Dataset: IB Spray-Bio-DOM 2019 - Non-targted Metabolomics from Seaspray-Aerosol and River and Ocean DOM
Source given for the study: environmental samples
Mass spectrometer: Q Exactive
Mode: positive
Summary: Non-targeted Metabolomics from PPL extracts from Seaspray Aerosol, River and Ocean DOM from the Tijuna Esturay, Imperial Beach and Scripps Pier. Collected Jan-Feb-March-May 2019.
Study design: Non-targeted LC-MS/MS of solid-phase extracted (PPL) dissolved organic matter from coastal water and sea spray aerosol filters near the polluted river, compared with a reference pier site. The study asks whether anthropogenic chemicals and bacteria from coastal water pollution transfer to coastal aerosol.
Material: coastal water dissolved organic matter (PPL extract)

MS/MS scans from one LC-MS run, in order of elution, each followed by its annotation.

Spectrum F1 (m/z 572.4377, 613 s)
strong (>30%): 133.0861 89.0599 [C4H9O2+]
medium (5-30%): 327.2019 [C14H31O8+] 177.1125 [C8H17O4+] 171.1746 117.0912 [C6H13O2+] 113.1326 [C8H17+] 97.1014 [C7H13+] 87.0443 [C4H7O2+] 85.1014 [C6H13+]
ID: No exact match. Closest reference: Polidocanol, CCCCCCCCCCCCOCCOCCOCCOCCOCCOCCOCCOCCOCCO ([M+NH4]+ 600.4681), shifted by -28.0313 (-C2H4). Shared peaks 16, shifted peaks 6. That gives C28H58O10 ([M+NH4]+). Suggests C2H4 fewer (chain two carbons shorter). The scaffold is a hypothesis.

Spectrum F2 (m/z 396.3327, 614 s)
strong (>30%): 117.0548 [C5H9O3+] 89.0599 [C4H9O2+]
medium (5-30%): 267.1444 239.1493 [C10H23O6+] 161.0811 [C7H13O4+] 133.0861 103.0755 [C5H11O2+]
weak (<5%): 201.1851 [C12H25O2+] 177.1125 85.1014 [C6H13+]
ID: Ion C20H46NO6+, likely [M+NH4]+ of C20H42O6; structure open.
Chance of each structure for C20H42O6 [M+NH4]+: 2-[2-[2-[2-(2-decoxyethoxy)ethoxy]ethoxy]ethoxy]ethanol, CCCCCCCCCCOCCOCCOCCOCCOCCO: 0.19; not listed: 0.81

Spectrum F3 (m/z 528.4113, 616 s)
strong (>30%): 133.0861 89.0599 [C4H9O2+]
medium (5-30%): 371.2281 [C16H35O9+] 177.1124 [C8H17O4+] 87.0443 [C4H7O2+] 85.1014 [C6H13+]
weak (<5%): 511.3849 [C26H55O9+] 283.1756 [C12H27O7+] 221.1385 117.0911
ID: Ion C26H58NO9+, likely [M+NH4]+ of C26H54O9; structure open.
Chance of each structure for C26H54O9 [M+NH4]+: CCCCCCCCCCC(O)COCCOCCOCCOCCOCCOCCOCCO: 0.15; OCCCCCCCCCCCCOCCOCCOCCOCCOCCOCCOCCO (in silico): 0.05; CCCCCCCCCCCC(O)OCCOCCOCCOCCOCCOCCOCCO (in silico): 0.03; not listed: 0.77

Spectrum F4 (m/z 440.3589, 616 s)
strong (>30%): 195.1230 [C8H19O5+] 177.1125 [C8H17O4+] 133.0862 89.0599 [C4H9O2+]
medium (5-30%): 423.3323 [C22H47O7+] 253.1651 [C11H25O6+] 171.1746 [C11H23O+] 117.0912 [C6H13O2+] 113.1327 [C8H17+] 97.1014 [C7H13+]
ID: Ion C22H50NO7+, likely [M+NH4]+ of C22H46O7; structure open. Likely class: Organooxygen compounds.
Chance of each structure for C22H46O7 [M+NH4]+: CCCCCCCCOCC(C)OCC(C)OCCOCCOCCOCCO (in silico): 0.17; not listed: 0.83

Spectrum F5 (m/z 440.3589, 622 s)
strong (>30%): 283.1759 [C12H27O7+] 133.0862 89.0599 [C4H9O2+]
medium (5-30%): 423.3324 [C22H47O7+] 177.1126 [C8H17O4+] 171.1382 [C10H19O2+] 107.0856 [C8H11+] 95.0857 [C7H11+] 85.1014 [C6H13+] 81.0702 [C6H9+]
ID: Ion C22H50NO7+, likely [M+NH4]+ of C22H46O7; structure open.
Chance of each structure for C22H46O7 [M+NH4]+: CCCCCCCCCCOCCOCCOCCOCCOCCOCCO: 0.44; CC(C)CCCCCCCOCCOCCOCCOCCOCCOCCO: 0.05; not listed: 0.51

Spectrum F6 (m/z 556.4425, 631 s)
strong (>30%): 173.1539 [C10H21O2+] 117.0912 [C6H13O2+] 117.0548 [C5H9O3+] 115.1119 [C7H15O+]
medium (5-30%): 231.1958 [C13H27O3+] 175.1332 [C9H19O3+] 133.0861 101.0963 [C6H13O+] 89.0599 [C4H9O2+] 85.1014 [C6H13+]
ID: Ion C28H62NO9+, likely [M+NH4]+ of C28H58O9; structure open.
Chance of each structure for C28H58O9 [M+NH4]+: CCCCOCC(C)OCC(C)OCC(C)OCC(C)OCC(C)OCC(C)OCC(C)OCC(C)O: 0.10; not listed: 0.90

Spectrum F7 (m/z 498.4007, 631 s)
strong (>30%): 195.1230 [C8H19O5+] 133.0861 117.0912 [C6H13O2+] 113.1326 [C8H17+] 89.0599 [C4H9O2+]
medium (5-30%): 253.1650 [C11H25O6+] 229.2167 [C14H29O2+] 177.1125 [C8H17O4+] 171.1746 [C11H23O+] 97.1014 [C7H13+]
ID: Ion C25H56NO8+, likely [M+NH4]+ of C25H52O8; structure open.
Chance of each structure for C25H52O8 [M+NH4]+: CCCCCCCCOCC(C)OCC(C)OCC(C)OCCOCCOCCOCCO (in silico): 0.17; not listed: 0.83

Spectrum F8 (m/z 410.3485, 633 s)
strong (>30%): 393.3222 [C21H45O6+] 117.0913 [C6H13O2+] 117.0549 [C5H9O3+] 113.1327 [C8H17+] 89.0600
medium (5-30%): 229.2169 171.1747 [C11H23O+] 147.1019 [C7H15O3+] 133.0862 97.1014 [C7H13+]
ID: Ion C21H48NO6+, likely [M+NH4]+ of C21H44O6; structure open.
Chance of each structure for C21H44O6 [M+NH4]+: CCCCCCCCOCC(C)OCC(C)OCC(C)OCCOCCO (in silico): 0.10; not listed: 0.90
